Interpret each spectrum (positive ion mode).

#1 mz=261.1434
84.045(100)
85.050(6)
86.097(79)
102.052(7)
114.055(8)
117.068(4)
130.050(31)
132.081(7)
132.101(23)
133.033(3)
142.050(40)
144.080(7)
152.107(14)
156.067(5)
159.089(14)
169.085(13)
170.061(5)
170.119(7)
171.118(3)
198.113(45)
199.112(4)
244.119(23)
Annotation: [M+H]+ of C11H20N2O5: gamma-Glutamylleucine, CC(C)CC(NC(=O)CCC(N)C(=O)O)C(=O)O, or an isomer much like it. Retention 69 s.
Structure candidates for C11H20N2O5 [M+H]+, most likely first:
gamma-Glutamylleucine, CC(C)CC(NC(=O)CCC(N)C(=O)O)C(=O)O (47%)
gamma-Glu-Ile, CCC(C)C(NC(=O)CCC(N)C(=O)O)C(=O)O (5%)
CC(C)CC(NC(CCC(N)=O)C(=O)O)C(=O)O (4%)
Glu-Leu, CC(C)CC(NC(=O)C(N)CCC(=O)O)C(=O)O (3%)
other (41%)
Peak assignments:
84.045 = C4H6NO+
86.097 = C5H12N+
114.055 = C5H8NO2+
130.050 = C5H8NO3+
132.081 = C9H10N+
132.101 = C6H14NO2+
142.050 = C6H8NO3+
144.080 = C10H10N+
152.107 = C9H14NO+
169.085 = C9H13O3+ (C2H8N2O2 lost)
198.113 = C10H16NO3+ (CH5NO2 lost)

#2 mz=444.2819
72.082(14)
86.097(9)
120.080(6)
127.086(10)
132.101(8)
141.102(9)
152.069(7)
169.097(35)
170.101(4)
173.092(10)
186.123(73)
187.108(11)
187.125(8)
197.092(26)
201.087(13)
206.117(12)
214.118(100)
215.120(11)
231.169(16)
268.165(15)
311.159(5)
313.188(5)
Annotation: Likely formula C20H37N5O6 ([M+H]+, ion C20H38N5O6+). Retention 185 s.
Peak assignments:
86.097 = C5H12N+
120.080 = C8H10N+
127.086 = C6H11N2O+
141.102 = C7H13N2O+
169.097 = C8H13N2O2+
173.092 = C7H13N2O3+
186.123 = C8H16N3O2+
197.092 = C9H13N2O3+
201.087 = C8H13N2O4+
206.117 = C12H16NO2+
214.118 = C9H16N3O3+
268.165 = C13H22N3O3+
311.159 = C15H23N2O5+

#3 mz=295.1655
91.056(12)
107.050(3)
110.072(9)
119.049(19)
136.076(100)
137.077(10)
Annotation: [M+H]+ of C15H22N2O4: H-Tyr-Leu-OH, CC(C)CC(NC(=O)C(N)Cc1ccc(O)cc1)C(=O)O, or an isomer much like it. Likely class: Carboxylic acids and derivatives. Retention 130 s.
Structure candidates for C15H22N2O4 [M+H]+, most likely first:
H-Tyr-Leu-OH, CC(C)CC(NC(=O)C(N)Cc1ccc(O)cc1)C(=O)O (40%)
H-Tyr-Ile-OH, CCC(C)C(NC(=O)C(N)Cc1ccc(O)cc1)C(=O)O (9%)
other (51%)
Peak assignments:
119.049 = C8H7O+
136.076 = C8H10NO+

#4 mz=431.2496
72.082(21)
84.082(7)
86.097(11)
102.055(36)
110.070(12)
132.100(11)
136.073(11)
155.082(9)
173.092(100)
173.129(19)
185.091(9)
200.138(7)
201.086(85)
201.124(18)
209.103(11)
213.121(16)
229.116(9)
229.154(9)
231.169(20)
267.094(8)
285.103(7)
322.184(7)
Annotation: Likely formula C19H34N4O7 ([M+H]+, ion C19H35N4O7+). Retention 165 s.
Peak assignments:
86.097 = C5H12N+
102.055 = C4H8NO2+
155.082 = C7H11N2O2+
173.092 = C7H13N2O3+
185.091 = C8H13N2O3+
201.086 = C8H13N2O4+
201.124 = C9H17N2O3+
209.103 = C9H13N4O2+
229.154 = C11H21N2O3+
231.169 = C11H23N2O3+
267.094 = C7H15N4O7+

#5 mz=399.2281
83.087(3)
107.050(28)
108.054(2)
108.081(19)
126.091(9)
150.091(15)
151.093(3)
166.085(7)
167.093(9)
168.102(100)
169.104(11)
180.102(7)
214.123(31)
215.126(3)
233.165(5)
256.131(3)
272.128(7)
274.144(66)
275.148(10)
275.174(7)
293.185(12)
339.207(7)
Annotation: Likely formula C23H30N2O4 ([M+H]+, ion C23H31N2O4+). Retention 290 s.
Peak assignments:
107.050 = C7H7O+
108.081 = C7H10N+
126.091 = C7H12NO+
150.091 = C9H12NO+
168.102 = C9H14NO2+
180.102 = C10H14NO2+
214.123 = C14H16NO+
233.165 = C14H21N2O+
272.128 = C16H18NO3+
274.144 = C16H20NO3+
275.174 = C16H23N2O2+
293.185 = C16H25N2O3+
339.207 = C21H27N2O2+ (C2H4O2 lost)

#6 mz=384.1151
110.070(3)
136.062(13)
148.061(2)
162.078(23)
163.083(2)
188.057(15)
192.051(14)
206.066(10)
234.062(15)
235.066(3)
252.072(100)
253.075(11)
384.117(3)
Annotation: C14H17N5O8, seen as [M+H]+. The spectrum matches S-N6-succinyladenosine, O=C(O)CC(Nc1ncnc2c1ncn2C1OC(CO)C(O)C1O)C(=O)O (MSI level 2). Retention 42 s.
Peak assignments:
136.062 = C5H6N5+ protonated adenine
148.061 = C6H6N5+
162.078 = C7H8N5+
188.057 = C8H6N5O+
192.051 = C7H6N5O2+
234.062 = C9H8N5O3+
252.072 = C9H10N5O4+
384.117 = C14H18N5O8+ (precursor)

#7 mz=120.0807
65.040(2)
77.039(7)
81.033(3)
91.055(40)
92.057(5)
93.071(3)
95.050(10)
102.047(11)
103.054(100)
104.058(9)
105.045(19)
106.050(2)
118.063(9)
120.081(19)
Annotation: The ion is C8H10N+. Retention 32 s.
Peak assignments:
77.039 = C6H5+ (C2H5N lost)
91.055 = C7H7+ (CH3N lost)
102.047 = C8H6+•
103.054 = C8H7+ (NH3 lost)
120.081 = C8H10N+ (precursor)

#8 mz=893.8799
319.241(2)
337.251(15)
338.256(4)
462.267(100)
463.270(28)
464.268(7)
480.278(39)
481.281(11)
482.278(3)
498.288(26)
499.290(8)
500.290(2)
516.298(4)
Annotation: Unassigned. Retention 228 s.

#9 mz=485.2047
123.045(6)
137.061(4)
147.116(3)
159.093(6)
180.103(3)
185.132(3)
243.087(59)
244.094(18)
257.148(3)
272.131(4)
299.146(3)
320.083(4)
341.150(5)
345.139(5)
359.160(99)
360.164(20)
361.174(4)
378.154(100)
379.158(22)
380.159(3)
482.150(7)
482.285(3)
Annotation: No confident match or formula. Retention 240 s.

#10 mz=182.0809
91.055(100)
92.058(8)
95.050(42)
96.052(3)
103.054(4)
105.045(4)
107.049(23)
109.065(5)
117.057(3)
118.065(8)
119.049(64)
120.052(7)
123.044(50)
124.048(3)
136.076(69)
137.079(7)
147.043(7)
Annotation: Level 2: Tyrosine | C9H11NO3 | [M+H]+ | NC(Cc1ccc(O)cc1)C(=O)O. Retention 20 s.
Peak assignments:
91.055 = C7H7+ benzyl/tropylium
95.050 = C6H7O+ (C3H5NO2 lost)
103.054 = C8H7+ (CH5NO3 lost)
107.049 = C7H7O+ hydroxybenzyl
109.065 = C7H9O+ (C2H3NO2 lost)
118.065 = C8H8N+ (CH2O2 + H2O lost)
119.049 = C8H7O+ (CH5NO2 lost)
123.044 = C7H7O2+ (C2H5NO lost)
136.076 = C8H10NO+ tyrosine immonium
147.043 = C9H7O2+ (H2O + NH3 lost)

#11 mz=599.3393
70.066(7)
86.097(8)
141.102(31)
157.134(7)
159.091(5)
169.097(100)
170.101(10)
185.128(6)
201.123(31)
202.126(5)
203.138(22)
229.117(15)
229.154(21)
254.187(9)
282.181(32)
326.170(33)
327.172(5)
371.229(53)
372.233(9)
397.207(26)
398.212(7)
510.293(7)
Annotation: Likely formula C27H46N6O9 ([M+H]+, ion C27H47N6O9+). Likely class: Polypeptides. Retention 200 s.
Peak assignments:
70.066 = C4H8N+
86.097 = C5H12N+
141.102 = C7H13N2O+
157.134 = C8H17N2O+
159.091 = C10H11N2+
169.097 = C8H13N2O2+
185.128 = C9H17N2O2+
201.123 = C9H17N2O3+
203.138 = C9H19N2O3+
229.117 = C10H17N2O4+
229.154 = C11H21N2O3+
254.187 = C13H24N3O2+
282.181 = C14H24N3O3+
326.170 = C15H24N3O5+
397.207 = C18H29N4O6+

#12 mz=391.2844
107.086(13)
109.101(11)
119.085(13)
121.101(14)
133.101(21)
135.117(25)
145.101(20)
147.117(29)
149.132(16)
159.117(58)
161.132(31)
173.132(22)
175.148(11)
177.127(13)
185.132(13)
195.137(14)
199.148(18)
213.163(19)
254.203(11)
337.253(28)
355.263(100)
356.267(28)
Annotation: Likely formula C24H38O4 ([M+H]+, ion C24H39O4+). Retention 287 s.
Structure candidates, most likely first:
CC(CCC(=O)O)C1CCC2C3CC(=O)C4CC(O)CCC4(C)C3CCC12C as [M+H]+ (16%)
3beta,7beta-Dihydroxychol-5-en-24-oic Acid, CC(CCC(=O)O)C1CCC2C3C(O)C=C4CC(O)CCC4(C)C3CCC12C as [M+H]+ (6%)
Muricholic acid, CC(CCC(=O)O)C1CCC2C3C(O)C(O)C4CC(O)CCC4(C)C3CCC12C as [M+H-H2O]+ (4%)
12alpha-hydroxy-3-oxo-5beta-cholan-24-oate, CC(CCC(=O)O)C1CCC2C3CCC4CC(=O)CCC4(C)C3CC(O)C12C as [M+H]+ (4%)
other (70%)
Peak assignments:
107.086 = C8H11+
109.101 = C8H13+
119.085 = C9H11+
121.101 = C9H13+
133.101 = C10H13+
135.117 = C10H15+
145.101 = C11H13+
147.117 = C11H15+
149.132 = C11H17+
159.117 = C12H15+
161.132 = C12H17+
173.132 = C13H17+
175.148 = C13H19+
177.127 = C12H17O+
185.132 = C14H17+
195.137 = C12H19O2+
199.148 = C15H19+
213.163 = C16H21+
254.203 = C19H26+•
337.253 = C24H33O+ (3 H2O lost)
355.263 = C24H35O2+ (2 H2O lost)

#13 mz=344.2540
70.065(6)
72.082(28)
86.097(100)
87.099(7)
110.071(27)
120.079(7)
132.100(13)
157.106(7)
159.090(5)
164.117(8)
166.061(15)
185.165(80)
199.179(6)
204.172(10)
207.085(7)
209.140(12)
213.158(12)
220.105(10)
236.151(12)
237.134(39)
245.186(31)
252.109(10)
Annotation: Likely formula C17H33N3O4 ([M+H]+, ion C17H34N3O4+). Retention 195 s.
Peak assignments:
70.065 = C4H8N+
86.097 = C5H12N+
110.071 = C5H8N3+
164.117 = C9H14N3+
166.061 = C7H8N3O2+
185.165 = C10H21N2O+
199.179 = C11H23N2O+
209.140 = C12H19NO2+•
245.186 = C12H25N2O3+ (C5H9NO lost)

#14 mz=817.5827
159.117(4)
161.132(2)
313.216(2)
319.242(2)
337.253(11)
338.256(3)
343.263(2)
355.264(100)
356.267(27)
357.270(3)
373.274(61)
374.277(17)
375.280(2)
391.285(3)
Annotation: The ion is C48H81O10+. Retention 287 s.
Structure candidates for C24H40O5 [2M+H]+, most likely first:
cholic acid, CC(CCC(=O)O)C1CCC2C3C(O)CC4CC(O)CCC4(C)C3CC(O)C12C (30%)
other (70%)
Peak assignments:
337.253 = C24H33O+
355.264 = C24H35O2+
373.274 = C24H37O3+

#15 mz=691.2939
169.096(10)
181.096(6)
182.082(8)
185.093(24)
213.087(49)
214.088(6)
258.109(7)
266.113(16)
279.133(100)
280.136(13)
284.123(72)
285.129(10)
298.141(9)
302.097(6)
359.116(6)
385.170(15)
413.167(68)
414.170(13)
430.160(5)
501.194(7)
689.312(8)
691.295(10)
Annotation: Not annotated. Retention 151 s.

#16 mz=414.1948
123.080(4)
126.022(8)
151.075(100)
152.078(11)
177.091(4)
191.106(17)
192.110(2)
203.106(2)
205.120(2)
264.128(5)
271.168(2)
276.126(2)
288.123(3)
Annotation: The ion is C20H32NO6S+. Retention 252 s.
Peak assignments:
126.022 = C2H8NO3S+
151.075 = C9H11O2+
177.091 = C11H13O2+
191.106 = C12H15O2+

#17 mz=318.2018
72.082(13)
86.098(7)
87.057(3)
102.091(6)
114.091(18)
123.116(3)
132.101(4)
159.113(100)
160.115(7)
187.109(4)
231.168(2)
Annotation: Likely formula C14H27N3O5 ([M+H]+, ion C14H28N3O5+). Retention 146 s.
Structure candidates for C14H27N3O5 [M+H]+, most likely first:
Ser-Val-Leu, CC(C)CC(NC(=O)C(NC(=O)C(N)CO)C(C)C)C(=O)O (14%)
Ser-Val-Ile, CCC(C)C(NC(=O)C(NC(=O)C(N)CO)C(C)C)C(=O)O (7%)
other (79%)
Peak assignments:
102.091 = C5H12NO+
114.091 = C6H12NO+
159.113 = C7H15N2O2+

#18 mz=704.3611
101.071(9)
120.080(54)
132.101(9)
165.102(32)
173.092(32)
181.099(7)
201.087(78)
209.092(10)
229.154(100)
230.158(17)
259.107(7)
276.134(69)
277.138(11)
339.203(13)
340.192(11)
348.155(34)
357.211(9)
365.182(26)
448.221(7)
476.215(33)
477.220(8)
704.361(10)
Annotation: Likely formula C33H49N7O10 ([M+H]+, ion C33H50N7O10+). Likely class: Polypeptides. Retention 207 s.
Peak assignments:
101.071 = C4H9N2O+
120.080 = C8H10N+
132.101 = C6H14NO2+
165.102 = C9H13N2O+
173.092 = C7H13N2O3+
201.087 = C8H13N2O4+
209.092 = C10H13N2O3+
229.154 = C11H21N2O3+
259.107 = C14H15N2O3+
276.134 = C14H18N3O3+
339.203 = C16H27N4O4+
340.192 = C21H26NO3+
704.361 = C33H50N7O10+ (precursor)

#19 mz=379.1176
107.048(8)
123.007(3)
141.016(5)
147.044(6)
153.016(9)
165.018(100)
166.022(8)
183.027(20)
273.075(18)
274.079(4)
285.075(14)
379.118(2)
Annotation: Likely formula C22H18O6 ([M+H]+, ion C22H19O6+). Retention 303 s.
Structure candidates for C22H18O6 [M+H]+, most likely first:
Phelligrin A, O=C1CC(c2ccc(O)cc2)Oc2cc(O)c(Cc3ccccc3O)c(O)c21 (13%)
O=C1CC(c2ccc(O)cc2)Oc2c(Cc3ccccc3O)c(O)cc(O)c21 (in silico) (4%)
other (83%)
Peak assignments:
107.048 = C7H7O+
147.044 = C9H7O2+
165.018 = C8H5O4+
273.075 = C15H13O5+
285.075 = C16H13O5+ (C6H6O lost)
379.118 = C22H19O6+ (precursor)

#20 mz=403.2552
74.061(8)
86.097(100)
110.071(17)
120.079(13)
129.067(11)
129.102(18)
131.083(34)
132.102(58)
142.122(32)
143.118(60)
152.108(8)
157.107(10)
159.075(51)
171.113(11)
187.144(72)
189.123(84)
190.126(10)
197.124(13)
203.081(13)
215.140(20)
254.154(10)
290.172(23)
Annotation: Likely formula C18H34N4O6 ([M+H]+, ion C18H35N4O6+). Retention 176 s.
Peak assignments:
86.097 = C5H12N+
110.071 = C5H8N3+
129.102 = C6H13N2O+
132.102 = C6H14NO2+
142.122 = C8H16NO+
143.118 = C7H15N2O+
159.075 = C6H11N2O3+
171.113 = C8H15N2O2+
187.144 = C9H19N2O2+
189.123 = C8H17N2O3+
197.124 = C5H17N4O4+
203.081 = C11H11N2O2+
254.154 = C17H20NO+

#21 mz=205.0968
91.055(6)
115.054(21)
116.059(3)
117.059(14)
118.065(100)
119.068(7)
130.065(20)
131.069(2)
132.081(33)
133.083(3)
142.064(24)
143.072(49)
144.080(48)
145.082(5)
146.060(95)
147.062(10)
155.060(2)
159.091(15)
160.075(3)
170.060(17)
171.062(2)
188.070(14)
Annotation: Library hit: Tryptophan; C11H12N2O2; [M+H]+; NC(Cc1c[nH]c2ccccc12)C(=O)O. Retention 56 s.
Peak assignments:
91.055 = C7H7+
115.054 = C9H7+ (C2H6N2O2 lost)
118.065 = C8H8N+ (C3H5NO2 lost)
130.065 = C9H8N+ indolylmethyl (quinolinium)
132.081 = C9H10N+ (C2H3NO2 lost)
142.064 = C10H8N+ (CH5NO2 lost)
143.072 = C10H9N+•
144.080 = C10H10N+ (CH3NO2 lost)
146.060 = C9H8NO+ (C2H5NO lost)
159.091 = C10H11N2+ tryptophan immonium
170.060 = C11H8NO+ (H2O + NH3 lost)
188.070 = C11H10NO2+ (NH3 lost)

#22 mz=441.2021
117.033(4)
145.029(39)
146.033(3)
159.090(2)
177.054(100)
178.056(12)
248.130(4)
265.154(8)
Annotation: [M+H]+ of C24H28N2O6: Diferuloyl putrescine, COc1cc(C=CC(=O)NCCCCNC(=O)C=Cc2ccc(O)c(OC)c2)ccc1O. Retention 243 s.
Structure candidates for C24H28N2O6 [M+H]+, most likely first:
Diferuloyl putrescine, COc1cc(C=CC(=O)NCCCCNC(=O)C=Cc2ccc(O)c(OC)c2)ccc1O (93%)
other (7%)
Peak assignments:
145.029 = C9H5O2+
177.054 = C10H9O3+ feruloyl acylium
265.154 = C14H21N2O3+

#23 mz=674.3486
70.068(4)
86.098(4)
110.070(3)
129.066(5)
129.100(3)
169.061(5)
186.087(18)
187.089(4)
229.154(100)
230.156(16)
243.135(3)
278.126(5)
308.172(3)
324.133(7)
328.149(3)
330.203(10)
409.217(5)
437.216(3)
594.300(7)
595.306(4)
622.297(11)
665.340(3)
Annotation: Unknown. Retention 206 s.

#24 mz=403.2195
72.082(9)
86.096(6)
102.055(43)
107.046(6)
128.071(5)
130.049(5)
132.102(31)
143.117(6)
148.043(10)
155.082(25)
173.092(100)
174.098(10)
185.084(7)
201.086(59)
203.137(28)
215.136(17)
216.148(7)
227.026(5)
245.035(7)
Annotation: Likely formula C17H30N4O7 ([M+H]+, ion C17H31N4O7+). Retention 92 s.
Peak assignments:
86.096 = C5H12N+
102.055 = C4H8NO2+
128.071 = C6H10NO2+
130.049 = C5H8NO3+
132.102 = C6H14NO2+
143.117 = C7H15N2O+
173.092 = C7H13N2O3+
201.086 = C8H13N2O4+

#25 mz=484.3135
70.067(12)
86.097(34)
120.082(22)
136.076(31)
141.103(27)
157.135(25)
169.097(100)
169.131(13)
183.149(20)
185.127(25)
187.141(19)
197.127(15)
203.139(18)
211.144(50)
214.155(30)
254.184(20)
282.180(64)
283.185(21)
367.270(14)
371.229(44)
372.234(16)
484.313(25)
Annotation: Likely formula C23H41N5O6 ([M+H]+, ion C23H42N5O6+). Likely class: Polypeptides. Retention 191 s.
Peak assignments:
86.097 = C5H12N+
136.076 = C8H10NO+
141.103 = C7H13N2O+
169.097 = C8H13N2O2+
183.149 = C10H19N2O+
197.127 = C8H15N5O+•
203.139 = C9H19N2O3+
211.144 = C11H19N2O2+
214.155 = C10H20N3O2+
282.180 = C14H24N3O3+
367.270 = C19H35N4O3+
484.313 = C23H42N5O6+ (precursor)

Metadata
Organism or sample type: Mus musculus
Acquired on: impact
Preparation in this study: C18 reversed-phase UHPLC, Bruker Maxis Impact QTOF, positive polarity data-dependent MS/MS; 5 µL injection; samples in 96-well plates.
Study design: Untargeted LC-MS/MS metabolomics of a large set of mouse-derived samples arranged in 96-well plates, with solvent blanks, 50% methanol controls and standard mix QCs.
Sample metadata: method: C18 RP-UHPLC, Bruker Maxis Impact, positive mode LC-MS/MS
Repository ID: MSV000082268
